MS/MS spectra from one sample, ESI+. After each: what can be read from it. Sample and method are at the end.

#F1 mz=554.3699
top at m/z 158.1180 [C8H16NO2+].
high at m/z 116.0709 [C5H10NO2+] 123.0807 [C8H11O+].
mid at m/z 87.0443 [C4H7O2+] 97.0650 [C6H9O+] 98.0967 [C6H12N+] 113.0600 [C6H9O2+] 116.1072 [C6H14NO+] 233.1541 [C15H21O2+].
low at m/z 554.3659 [C30H52NO8+ (precursor)].
-> Ion C30H52NO8+, likely [M+H]+ of C30H51NO8; structure open. Confidence 0.95. RT = 9.6 min.
Ranked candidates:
  CCC1OC(=O)C(C)=CC(C)C(OC2OC(C)CC(N(C)C)C2O)C(C)(OC)CC(C)C(=O)C(C)=CC1(C)O as [M+H]+: 0.25
  CCC1OC(=O)C(C)C(O)C(C)C(OC2OC(C)CC(N(C)C)C2O)C(C)(OC)CC(C)C(=O)C(C)=CC1(C)O as [M+H-H2O]+: 0.06
  CCC1OC(=O)C(C)C(O)C(C)C(OC2OC(C)CC(N(C)C)C2O)C(C)(OC)CC(C)=C2OC1(C)C=C2C as [M+H]+: 0.06
  CCC1OC(=O)C(C)C(=O)C(C)C(OC2OC(C)CC(N(C)C)C2O)C(C)(OC)CC(C)C(=O)C(C)=CC1C as [M+H]+ (in silico): 0.03
  not listed: 0.60

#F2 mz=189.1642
top at m/z 189.1641 [C14H21+ (precursor)].
mid at m/z 95.0857 [C7H11+ (C7H10 lost)] 105.0701 [C8H9+ (C6H12 lost)] 119.0858 [C9H11+ (C5H10 lost)] 133.1014 147.1171 [C11H15+ (C3H6 lost)] 161.1328 [C12H17+ (C2H4 lost)].
low at m/z 81.0702 [C6H9+ (C8H12 lost)] 83.0858 [C6H11+ (C8H10 lost)] 91.0543 [C7H7+ (C7H14 lost)] 93.0700 [C7H9+ (C7H12 lost)] 107.0857 [C8H11+ (C6H10 lost)] 109.1014 [C8H13+ (C6H8 lost)] 121.1014 [C9H13+ (C5H8 lost)] 131.0858 [C10H11+ (C4H10 lost)] 145.1015 [C11H13+ (C3H8 lost)] 146.1092 161.0965 171.1173.
-> Composition C14H21+; not identified further. Confidence 1.00. RT = 9.6 min

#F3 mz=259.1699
top at m/z 259.1700 [C17H23O2+ (precursor)].
high at m/z 241.1592 [C17H21O+ (H2O lost)].
mid at m/z 95.0857 [C7H11+ (C10H12O2 lost)] 157.1016 [C12H13+ (C5H10O2 lost)] 171.1171 [C13H15+ (C4H8O2 lost)] 185.0966 [C13H13O+ (C4H10O lost)] 185.1327 [C14H17+ (C3H6O2 lost)] 199.1122 [C14H15O+ (C3H8O lost)] 199.1486 [C15H19+ (C2H4O2 lost)] 227.1076 231.1380 [C15H19O2+ (C2H4 lost)] 241.1235 245.1177.
low at m/z 81.0702 [C6H9+ (C11H14O2 lost)] 107.0858 [C8H11+ (C9H12O2 lost)] 109.1015 [C8H13+ (C9H10O2 lost)] 121.1013 [C9H13+ (C8H10O2 lost)] 143.0860 [C11H11+ (C6H12O2 lost)] 145.1014 [C11H13+ (C6H10O2 lost)] 149.1329 [C11H17+ (C6H6O2 lost)] 181.1014 [C14H13+ (C3H10O2 lost)] 213.1645 [C16H21+ (CH2O2 lost)].
-> Composition C17H23O2+; not identified further. Confidence 0.99. RT = 9.7 min

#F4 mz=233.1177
top at m/z 173.0964 [C12H13O+ (C2H4O2 lost)].
high at m/z 145.1015 [C11H13+ (C3H4O3 lost)] 177.0913 [C11H13O2+ (C3H4O lost)] 233.1178 [C14H17O3+ (precursor)].
mid at m/z 117.0700 [C9H9+ (C5H8O3 lost)] 155.0858 [C12H11+ (C2H6O3 lost)] 205.1227 [C13H17O2+ (CO lost)].
low at m/z 121.0650 [C8H9O+ (C6H8O2 lost)].
-> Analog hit: Ibuprofen carboxy acid | CC(Cc1ccc(C(C)C(=O)O)cc1)C(=O)O | [M+H-H2O]+ | delta +14.0157 | +CH2. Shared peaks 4, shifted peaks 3. That gives C14H17O3+. Most simply one more CH2 (methylated form or homolog), position undetermined. The scaffold is a hypothesis. RT = 9.7 min

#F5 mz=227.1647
top at m/z 93.0701 [C7H9+ (C6H14O3 lost)] 135.1170 [C10H15+ (C3H8O3 lost)] 149.1328 [C11H17+ (C2H6O3 lost)] 153.1276 [C10H17O+ (C3H6O2 lost)].
high at m/z 79.0545 [C6H7+ (C7H16O3 lost)] 97.0650 [C6H9O+ (C7H14O2 lost)] 107.0857 [C8H11+ (C5H12O3 lost)] 133.1014 151.1120 [C10H15O+ (C3H8O2 lost)] 177.1277 [C12H17O+ (CH6O2 lost)] 209.1539 [C13H21O2+ (H2O lost)].
mid at m/z 81.0702 [C6H9+ (C7H14O3 lost)] 83.0494 [C5H7O+ (C8H16O2 lost)] 95.0857 [C7H11+ (C6H12O3 lost)] 109.1014 [C8H13+ (C5H10O3 lost)] 111.0806 [C7H11O+ (C6H12O2 lost)] 121.1014 [C9H13+ (C4H10O3 lost)] 139.0755 [C8H11O2+ (C5H12O lost)] 153.0918 [C9H13O2+ (C4H10O lost)] 159.1171 [C12H15+ (CH8O3 lost)] 167.1433 [C11H19O+ (C2H4O2 lost)] 195.1383 [C12H19O2+ (CH4O lost)].
-> Ion C13H23O3+, likely [M+H]+ of C13H22O3; structure open. Confidence 0.80. RT = 9.7 min.
Ranked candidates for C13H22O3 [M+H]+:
  Methyl dihydrojasmonate, CCCCCC1C(=O)CCC1CC(=O)OC: 0.44
  not listed: 0.56

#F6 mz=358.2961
top at m/z 88.0760 [C4H10NO+] 106.0865 [C4H12NO2+] 358.2979 [C20H40NO4+ (precursor)].
high at m/z 297.2432 [C18H33O3+ (C2H7NO lost)] 340.2856 [C20H38NO3+ (H2O lost)].
mid at m/z 81.0702 [C6H9+] 185.1540.
low at m/z 95.0858 [C7H11+].
-> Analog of Lauryl diethanolamide (CCCCCCCCCCCC(=O)N(CCO)CCO); mass difference +70.0419, +C4H6O. (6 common, 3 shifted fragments) Likely C20H39NO4, observed as [M+H]+. The formula is firmer than the structure. RT = 9.7 min

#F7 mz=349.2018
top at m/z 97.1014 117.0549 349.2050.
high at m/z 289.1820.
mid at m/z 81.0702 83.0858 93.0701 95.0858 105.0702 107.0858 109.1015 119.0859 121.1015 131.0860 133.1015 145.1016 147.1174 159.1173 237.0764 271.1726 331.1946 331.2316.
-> Unknown. RT = 9.7 min

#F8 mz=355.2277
top at m/z 147.0808 [C10H11O+] 173.0965 [C12H13O+ (C11H18O2 lost)].
high at m/z 121.0651 [C8H9O+].
mid at m/z 93.0701 [C7H9+] 95.0857 [C7H11+] 107.0857 [C8H11+] 119.0858 [C9H11+] 121.1014 [C9H13+] 135.1171 [C10H15+] 145.1015 [C11H13+] 147.1171 [C11H15+] 159.0809 [C11H11O+ (C12H20O2 lost)] 161.0965 [C11H13O+ (C12H18O2 lost)] 161.1328 [C12H17+ (C11H14O3 lost)] 163.1121 [C11H15O+ (C12H16O2 lost)] 187.1121 [C13H15O+ (C10H16O2 lost)] 189.1277 [C13H17O+ (C10H14O2 lost)] 195.1383 [C12H19O2+ (C11H12O lost)] 221.1540 [C14H21O2+ (C9H10O lost)] 305.1911 [C22H25O+ (CH6O2 lost)] 323.2023 355.2282 [C23H31O3+ (precursor)].
-> Composition C23H31O3+; not identified further. Likely class: Steroids and steroid derivatives. Confidence 1.00. RT = 9.7 min

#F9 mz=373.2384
top at m/z 147.0807 [C10H11O+] 173.0965 [C12H13O+].
high at m/z 121.0651 [C8H9O+].
mid at m/z 93.0701 [C7H9+] 107.0857 [C8H11+] 119.0858 [C9H11+] 121.1014 [C9H13+] 135.1171 [C10H15+] 145.1015 [C11H13+] 147.1171 [C11H15+] 149.0965 [C10H13O+] 159.0808 [C11H11O+] 161.0965 [C11H13O+] 161.1328 [C12H17+] 163.1121 [C11H15O+] 187.1121 [C13H15O+ (C10H18O3 lost)] 189.1277 [C13H17O+ (C10H16O3 lost)] 195.1383 [C12H19O2+ (C11H14O2 lost)] 221.1541 [C14H21O2+ (C9H12O2 lost)] 305.1898 [C22H25O+ (CH8O3 lost)] 323.2008 [C22H27O2+ (CH6O2 lost)] 355.2271 [C23H31O3+ (H2O lost)].
-> Composition C23H33O4+; not identified further. Confidence 1.00. RT = 9.7 min

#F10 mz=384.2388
top at m/z 117.0549 [C5H9O3+] 349.2021 [C20H29O5+ (H2O + NH3 lost)].
high at m/z 88.0760 97.1014 [C7H13+] 157.1227 [C9H17O2+] 237.0764.
mid at m/z 95.0857 [C7H11+] 106.0865 111.1171 [C8H15+] 121.1015 [C9H13+] 139.1121 [C9H15O+] 175.1122 [C12H15O+] 289.1805 [C18H25O3+ (C2H9NO3 lost)] 323.2587 331.1932.
low at m/z 81.0702 [C6H9+] 97.0651 [C6H9O+] 119.0495 [C8H7O+] 177.0550 [C10H9O3+].
-> Composition C20H34NO6+; not identified further. Confidence 0.99. RT = 9.8 min

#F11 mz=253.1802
top at m/z 193.1591 [C13H21O+ (C2H4O2 lost)] 221.1542 [C14H21O2+ (CH4O lost)].
high at m/z 105.0701 [C8H9+ (C7H16O3 lost)] 119.0858 [C9H11+ (C6H14O3 lost)] 133.1015 161.1329 [C12H17+ (C3H8O3 lost)] 175.1486 [C13H19+ (C2H6O3 lost)] 203.1436 [C14H19O+ (CH6O2 lost)].
mid at m/z 81.0702 [C6H9+ (C9H16O3 lost)] 91.0544 [C7H7+ (C8H18O3 lost)] 93.0701 [C7H9+ (C8H16O3 lost)] 95.0857 [C7H11+ (C8H14O3 lost)] 107.0858 [C8H11+ (C7H14O3 lost)] 109.1015 [C8H13+ (C7H12O3 lost)] 121.1014 [C9H13+ (C6H12O3 lost)] 135.1171 [C10H15+ (C5H10O3 lost)] 137.0964 [C9H13O+ (C6H12O2 lost)] 147.1172 [C11H15+ (C4H10O3 lost)] 151.0757 [C9H11O2+ (C6H14O lost)] 179.1071 [C11H15O2+ (C4H10O lost)] 235.1699 [C15H23O2+ (H2O lost)] 253.1817 [C15H25O3+ (precursor)].
-> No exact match. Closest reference: Methyl jasmonate, CCC=CCC1C(=O)CCC1CC(=O)OC ([M+H]+ 225.1485), shifted by +28.0313 (+C2H4). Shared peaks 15, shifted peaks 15. So [M+H]+ of C15H24O3. Treat the relationship as a lead only. RT = 9.9 min

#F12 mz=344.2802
top at m/z 116.0709 [C5H10NO2+] 270.2434 [C16H32NO2+ (C3H6O2 lost)] 284.2591 [C17H34NO2+ (C2H4O2 lost)] 344.2817 [C19H38NO4+ (precursor)].
high at m/z 130.0865 [C6H12NO2+] 257.1543 303.1600.
mid at m/z 95.0845 249.1854 [C16H25O2+ (C3H13NO2 lost)] 285.1493.
low at m/z 81.0690 93.0689 107.0857 [C8H11+] 109.1013 [C8H13+] 121.1014 [C9H13+] 133.1017 277.1803 326.2171.
-> Composition C19H38NO4+; not identified further. Confidence 1.00. RT = 9.9 min

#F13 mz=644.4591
top at m/z 145.0863 [C7H13O3+].
mid at m/z 87.0443 [C4H7O2+] 89.0600 [C4H9O2+] 117.0913 [C6H13O2+] 131.0705 [C6H11O3+].
low at m/z 133.0863 175.1334 [C9H19O3+] 230.2484 [C14H32NO+].
-> Ion C31H66NO12+, likely [M+NH4]+ of C31H62O12; structure open. Confidence 0.99. RT = 9.9 min

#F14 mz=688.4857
top at m/z 131.0706 [C6H11O3+] 145.0863 [C7H13O3+].
mid at m/z 87.0444 [C4H7O2+] 89.0600 [C4H9O2+] 117.0549 [C5H9O3+] 117.0913 [C6H13O2+] 175.1335 [C9H19O3+] 230.2485 [C14H32NO+].
-> Ion C33H70NO13+, likely [M+NH4]+ of C33H66O13; structure open. Confidence 0.95. RT = 9.9 min

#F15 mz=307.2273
top at m/z 81.0702 [C6H9+] 95.0857 [C7H11+] 107.0858 [C8H11+] 275.2013 [C18H27O2+ (CH4O lost)] 307.2275 [C19H31O3+ (precursor)].
high at m/z 83.0858 [C6H11+] 93.0701 [C7H9+] 105.0701 [C8H9+] 109.1015 [C8H13+ (C11H18O3 lost)] 119.0858 [C9H11+ (C10H20O3 lost)] 121.1014 [C9H13+ (C10H18O3 lost)] 123.1171 [C9H15+ (C10H16O3 lost)] 125.0964 [C8H13O+ (C11H18O2 lost)] 133.1014 145.1015 [C11H13+ (C8H18O3 lost)] 147.1172 [C11H15+ (C8H16O3 lost)] 149.0965 [C10H13O+ (C9H18O2 lost)] 159.1172 [C12H15+ (C7H16O3 lost)] 205.1227 229.1594 289.1806 289.2168 [C19H29O2+ (H2O lost)].
-> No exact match. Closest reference: FA 18:3;O2 ([M+H-H2O]+ 293.2111), shifted by +14.0157 (+CH2). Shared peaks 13, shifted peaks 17. That gives C19H31O3+. The formula is firmer than the structure. RT = 9.9 min

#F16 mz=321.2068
top at m/z 89.0600 117.0549 [C5H9O3+] 151.0970 [C6H15O4+ (C13H14 lost)] 289.1798 [C18H25O3+ (CH4O lost)] 321.2064 [C19H29O4+ (precursor)].
high at m/z 81.0702 [C6H9+] 93.0702 [C7H9+] 95.0858 [C7H11+] 105.0702 [C8H9+] 107.0858 [C8H11+] 109.1015 [C8H13+] 119.0858 [C9H11+] 121.1015 [C9H13+] 133.0863 133.1015 147.1171 [C11H15+ (C8H14O4 lost)] 159.1172 [C12H15+ (C7H14O4 lost)] 243.1752 [C17H23O+ (C2H6O3 lost)] 261.1857 [C17H25O2+ (C2H4O2 lost)] 271.1699 [C18H23O2+ (CH6O2 lost)] 303.1962 [C19H27O3+ (H2O lost)] 303.2324.
-> Composition C19H29O4+; not identified further. Confidence 1.00. RT = 9.9 min

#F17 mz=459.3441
top at m/z 280.2278 [C17H30NO2+ (C7H17NO4 lost)] 312.2541 [C18H34NO3+ (C6H13NO3 lost)] 459.3446 [C24H47N2O6+ (precursor)].
mid at m/z 95.0857 [C7H11+] 107.0858 [C8H11+] 121.1014 [C9H13+] 174.1129 [C8H16NO3+] 442.3174 [C24H44NO6+ (NH3 lost)].
low at m/z 81.0702 [C6H9+] 109.1015 [C8H13+] 119.0859 [C9H11+].
-> Ion formula probably C24H47N2O6+. Confidence 0.84. RT = 9.9 min

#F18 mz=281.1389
top at m/z 249.1127 [C14H17O4+ (CH4O lost)] 263.1283 [C15H19O4+ (H2O lost)].
high at m/z 225.1126 [C12H17O4+ (C3H4O lost)].
mid at m/z 95.0857 [C7H11+ (C8H10O5 lost)] 109.1014 [C8H13+ (C7H8O5 lost)] 165.0550 [C9H9O3+ (C6H12O2 lost)] 205.1227 [C13H17O2+ (C2H4O3 lost)] 207.1017 [C12H15O3+ (C3H6O2 lost)] 221.1176 [C13H17O3+ (C2H4O2 lost)] 231.1021 [C14H15O3+ (CH6O2 lost)] 239.1281 [C13H19O4+ (C2H2O lost)].
low at m/z 81.0702 [C6H9+] 107.0857 [C8H11+ (C7H10O5 lost)] 119.0858 [C9H11+ (C6H10O5 lost)] 133.1014 147.1170 [C11H15+ (C4H6O5 lost)] 203.1435 [C14H19O+ (CH2O4 lost)].
-> Ion C15H21O5+, likely [M+H]+ of C15H20O5; structure open. Confidence 0.92. RT = 10.0 min

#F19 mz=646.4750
top at m/z 89.0600 [C4H9O2+] 133.0862.
mid at m/z 85.1015 [C6H13+] 87.0443 [C4H7O2+] 117.0912 [C6H13O2+] 145.0862 146.0896 177.1125 [C8H17O4+] 215.2011 [C13H27O2+].
low at m/z 259.2274 [C15H31O3+].
-> Level 3: related to the [M+NH4]+ ion of Polidocanol, CCCCCCCCCCCCOCCOCCOCCOCCOCCOCCOCCOCCOCCO, with +CH2O2 (+46.0055 Da). (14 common, 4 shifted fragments) Ion C31H68NO12+, neutral C31H64O12. The formula is firmer than the structure. RT = 10.0 min

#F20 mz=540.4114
top at m/z 157.1228 [C9H17O2+].
high at m/z 99.0807 [C6H11O+] 115.0757 [C6H11O2+].
mid at m/z 81.0702 [C6H9+] 97.0651 [C6H9O+] 101.0963 [C6H13O+] 117.0913 [C6H13O2+] 175.1334 [C9H19O3+] 215.1647 [C12H23O3+].
-> Ion C27H58NO9+, likely [M+NH4]+ of C27H54O9; structure open. Confidence 0.97. RT = 10.0 min.
Ranked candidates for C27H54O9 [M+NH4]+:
  C=CCOCC(C)OCC(C)OCC(C)OCC(C)OCC(C)OCC(C)OCC(C)OCC(C)O (in silico): 0.20
  not listed: 0.80

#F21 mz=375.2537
top at m/z 109.0651 [C7H9O+] 325.2166 [C22H29O2+ (CH6O2 lost)] 357.2434 [C23H33O3+ (H2O lost)].
high at m/z 81.0702 [C6H9+] 95.0858 [C7H11+] 97.0650 107.0858 [C8H11+] 109.1015 [C8H13+] 307.2057 [C22H27O+ (CH8O3 lost)] 339.2325 [C23H31O2+ (2 H2O lost)] 375.2550 [C23H35O4+ (precursor)].
mid at m/z 93.0701 [C7H9+] 105.0702 [C8H9+] 119.0858 [C9H11+] 121.0651 [C8H9O+] 121.1014 [C9H13+] 123.0807 [C8H11O+] 131.0857 [C10H11+] 133.1014 145.1016 [C11H13+] 157.1017 [C12H13+] 159.1171 [C12H15+].
-> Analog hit: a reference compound | COC(=O)CCC(C)C1CCC2C3CC(=O)C4CC(O)CCC4(C)C3CCC12C | [M+H]+ | delta -30.0470 | -C2H6. (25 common, 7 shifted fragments) Ion C23H35O4+, neutral C23H34O4. Treat the relationship as a lead only. RT = 10.0 min

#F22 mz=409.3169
top at m/z 89.0600 [C4H9O2+].
high at m/z 133.0862.
mid at m/z 85.1015 [C6H13+] 177.1127 [C8H17O4+] 283.1759 [C12H27O7+ (C9H18 lost)].
-> Ion C21H45O7+, likely [M+H]+ of C21H44O7; structure open. Confidence 0.97. RT = 10.0 min.
Ranked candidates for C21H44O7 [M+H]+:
  CCCCCCCCCOCCOCCOCCOCCOCCOCCO: 0.37
  not listed: 0.63

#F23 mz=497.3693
top at m/z 89.0600 [C4H9O2+] 133.0863.
mid at m/z 81.0702 [C6H9+] 85.1016 [C6H13+] 91.0545 [C7H7+] 93.0701 [C7H9+] 95.0858 [C7H11+] 105.0702 [C8H9+] 107.0859 [C8H11+] 109.1015 [C8H13+] 119.0859 [C9H11+] 121.1013 [C9H13+] 123.1170 [C9H15+] 131.0862 [C10H11+] 133.1012 135.1172 [C10H15+] 145.1014 [C11H13+] 147.1172 [C11H15+] 157.1017 [C12H13+] 159.1172 [C12H15+] 173.1324 [C13H17+] 177.1127 [C8H17O4+].
-> Composition C25H53O9+; not identified further. Confidence 0.98. RT = 10.0 min

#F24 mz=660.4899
top at m/z 89.0599 [C4H9O2+] 115.0756 [C6H11O2+] 117.0548 [C5H9O3+] 133.0861.
high at m/z 85.1014 [C6H13+] 117.0912 [C6H13O2+].
mid at m/z 83.0858 [C6H11+] 87.0443 [C4H7O2+] 97.0650 [C6H9O+] 161.0813 [C7H13O4+] 173.1177 [C9H17O3+] 177.1125 [C8H17O4+] 231.1595 [C12H23O4+].
low at m/z 141.1640 [C10H21+] 175.1333 [C9H19O3+].
-> Ion C32H70NO12+, likely [M+NH4]+ of C32H66O12; structure open. Likely class: Organooxygen compounds. Confidence 0.99. RT = 10.1 min.
Ranked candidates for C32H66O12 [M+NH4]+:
  CCCCCCCCCCOCCOCCOCCOCCOCCOCCOCCOCCOCCOCCOCCO: 0.30
  not listed: 0.70

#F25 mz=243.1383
top at m/z 225.1278 [C16H17O+ (H2O lost)] 243.1384 [C16H19O2+ (precursor)].
high at m/z 197.1327 [C15H17+ (CH2O2 lost)].
mid at m/z 133.1013 210.1042.
low at m/z 147.1170 [C11H15+ (C5H4O2 lost)] 155.0857 [C12H11+ (C4H8O2 lost)].
-> Composition C16H19O2+; not identified further. May be an in-source fragment. Confidence 1.00. RT = 10.1 min

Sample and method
Source given for the study: environmental samples
Acquired on: Q Exactive
Run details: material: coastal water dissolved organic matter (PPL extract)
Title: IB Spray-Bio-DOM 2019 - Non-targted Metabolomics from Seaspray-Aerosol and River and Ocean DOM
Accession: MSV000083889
